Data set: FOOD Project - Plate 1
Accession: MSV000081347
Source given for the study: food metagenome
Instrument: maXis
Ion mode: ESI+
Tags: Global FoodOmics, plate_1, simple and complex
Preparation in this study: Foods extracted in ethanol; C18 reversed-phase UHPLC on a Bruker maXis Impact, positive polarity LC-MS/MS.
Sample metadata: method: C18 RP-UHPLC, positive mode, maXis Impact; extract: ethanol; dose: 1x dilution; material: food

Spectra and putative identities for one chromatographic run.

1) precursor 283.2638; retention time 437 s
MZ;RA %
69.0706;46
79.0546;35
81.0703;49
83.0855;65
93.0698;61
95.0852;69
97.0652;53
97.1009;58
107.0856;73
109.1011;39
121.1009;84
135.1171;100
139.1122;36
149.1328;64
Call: Ion formula C18H35O2+; adduct and structure open.
Fragment ions: m/z 69.0706 C5H9+; m/z 79.0546 C6H7+; m/z 81.0703 C6H9+; m/z 83.0855 C6H11+; m/z 93.0698 C7H9+; m/z 95.0852 C7H11+; m/z 97.0652 C6H9O+; m/z 97.1009 C7H13+; m/z 107.0856 C8H11+; m/z 109.1011 C8H13+; m/z 121.1009 C9H13+; m/z 135.1171 C10H15+; m/z 139.1122 C9H15O+; m/z 149.1328 C11H17+

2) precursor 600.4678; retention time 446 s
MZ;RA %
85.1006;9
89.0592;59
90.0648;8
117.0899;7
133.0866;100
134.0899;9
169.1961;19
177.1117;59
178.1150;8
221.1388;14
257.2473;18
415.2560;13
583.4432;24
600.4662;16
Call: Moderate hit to Polidocanol, CCCCCCCCCCCCOCCOCCOCCOCCOCCOCCOCCOCCOCCO; C30H62O10 as [M+NH4]+. The formula is firmer than the structure. The spectrum does not place double bonds or branches.
Fragment ions: m/z 85.1006 C6H13+; m/z 89.0592 C4H9O2+; m/z 133.0866 C6H13O3+; m/z 169.1961 C12H25+; m/z 177.1117 C8H17O4+; m/z 221.1388 C10H21O5+; m/z 257.2473 C16H33O2+; m/z 583.4432 C30H63O10+ (NH3 lost); m/z 600.4662 precursor

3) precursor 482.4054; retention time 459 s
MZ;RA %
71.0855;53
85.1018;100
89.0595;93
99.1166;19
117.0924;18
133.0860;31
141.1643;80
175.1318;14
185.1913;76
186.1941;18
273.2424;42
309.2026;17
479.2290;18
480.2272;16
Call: Ion C25H56NO7+, likely [M+NH4]+ of C25H52O7; structure open.
Chance of each structure for C25H52O7 [M+NH4]+: CCCCCCCCCCOCCOCCOCCOCCOCCOCCOC(C)C, p=0.45; CCCCCCCCCCCCCOCCOCCOCCOCCOCCOCCO, p=0.10; CCCCCCCCCCOCCOCCOCCOCCOCCOCCOCCC (in silico), p=0.04; other, p=0.41
Fragment ions: m/z 71.0855 C5H11+; m/z 85.1018 C6H13+; m/z 99.1166 C7H15+; m/z 141.1643 C10H21+

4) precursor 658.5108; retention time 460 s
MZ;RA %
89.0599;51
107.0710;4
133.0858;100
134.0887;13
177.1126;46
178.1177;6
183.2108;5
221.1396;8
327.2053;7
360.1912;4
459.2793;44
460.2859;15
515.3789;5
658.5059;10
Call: Ion C33H72NO11+, likely [M+NH4]+ of C33H68O11; structure open.
Chance of each structure for C33H68O11 [M+NH4]+: CCCCCCCCCCCC(C)OCCOCCOCCOCCOCCOCCOCCOCCOCCOCCO, p=0.13; C13-Alcohol-10-ethoxylate, CCCCCCCCCCCCCOCCOCCOCCOCCOCCOCCOCCOCCOCCOCCO, p=0.11; other, p=0.76
Fragment ions: m/z 89.0599 C4H9O2+; m/z 107.0710 C4H11O3+; m/z 133.0858 C6H13O3+; m/z 177.1126 C8H17O4+; m/z 183.2108 C13H27+; m/z 459.2793 C20H43O11+; m/z 658.5059 precursor

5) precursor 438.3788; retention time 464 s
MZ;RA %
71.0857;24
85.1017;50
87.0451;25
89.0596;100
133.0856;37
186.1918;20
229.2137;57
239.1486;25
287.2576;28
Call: Ion C23H52NO6+, likely [M+NH4]+ of C23H48O6; structure open. Likely class: Organooxygen compounds.
Fragment ions: m/z 71.0857 C5H11+; m/z 85.1017 C6H13+; m/z 87.0451 C4H7O2+; m/z 239.1486 C10H23O6+

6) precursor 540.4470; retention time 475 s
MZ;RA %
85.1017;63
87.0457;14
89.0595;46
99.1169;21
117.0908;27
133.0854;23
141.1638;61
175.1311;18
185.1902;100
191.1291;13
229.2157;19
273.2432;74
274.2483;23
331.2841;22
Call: Ion C28H62NO8+, likely [M+NH4]+ of C28H58O8; structure open.
Fragment ions: m/z 85.1017 C6H13+; m/z 99.1169 C7H15+; m/z 117.0908 C6H13O2+; m/z 141.1638 C10H21+; m/z 185.1902 C12H25O+; m/z 229.2157 C14H29O2+; m/z 273.2432 C16H33O3+

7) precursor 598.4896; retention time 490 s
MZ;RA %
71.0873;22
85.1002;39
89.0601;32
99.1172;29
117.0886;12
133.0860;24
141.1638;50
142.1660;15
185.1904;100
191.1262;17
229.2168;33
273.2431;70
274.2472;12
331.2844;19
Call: Ion C31H68NO9+, likely [M+NH4]+ of C31H64O9; structure open. Likely class: Organooxygen compounds.
Fragment ions: m/z 85.1002 C6H13+; m/z 99.1172 C7H15+; m/z 141.1638 C10H21+; m/z 185.1904 C12H25O+; m/z 229.2168 C14H29O2+; m/z 273.2431 C16H33O3+

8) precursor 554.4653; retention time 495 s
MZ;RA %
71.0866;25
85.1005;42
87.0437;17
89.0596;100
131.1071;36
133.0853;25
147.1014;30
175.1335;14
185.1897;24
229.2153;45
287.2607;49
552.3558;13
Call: Ion formula C29H64NO8+; adduct and structure open.
Fragment ions: m/z 85.1005 C6H13+; m/z 87.0437 C4H7O2+; m/z 131.1071 C7H15O2+; m/z 147.1014 C7H15O3+; m/z 175.1335 C9H19O3+; m/z 185.1897 C12H25O+; m/z 229.2153 C14H29O2+; m/z 287.2607 C20H33N+•

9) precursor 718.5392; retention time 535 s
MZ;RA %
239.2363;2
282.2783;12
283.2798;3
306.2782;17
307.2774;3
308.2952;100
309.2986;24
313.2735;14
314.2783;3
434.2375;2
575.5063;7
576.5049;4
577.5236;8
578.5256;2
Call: [M+H]+ of PE 34:1, C39H76NO8P.
Fragment ions: m/z 282.2783 C18H36NO+; m/z 306.2782 C20H36NO+; m/z 308.2952 C20H38NO+; m/z 313.2735 C19H37O3+
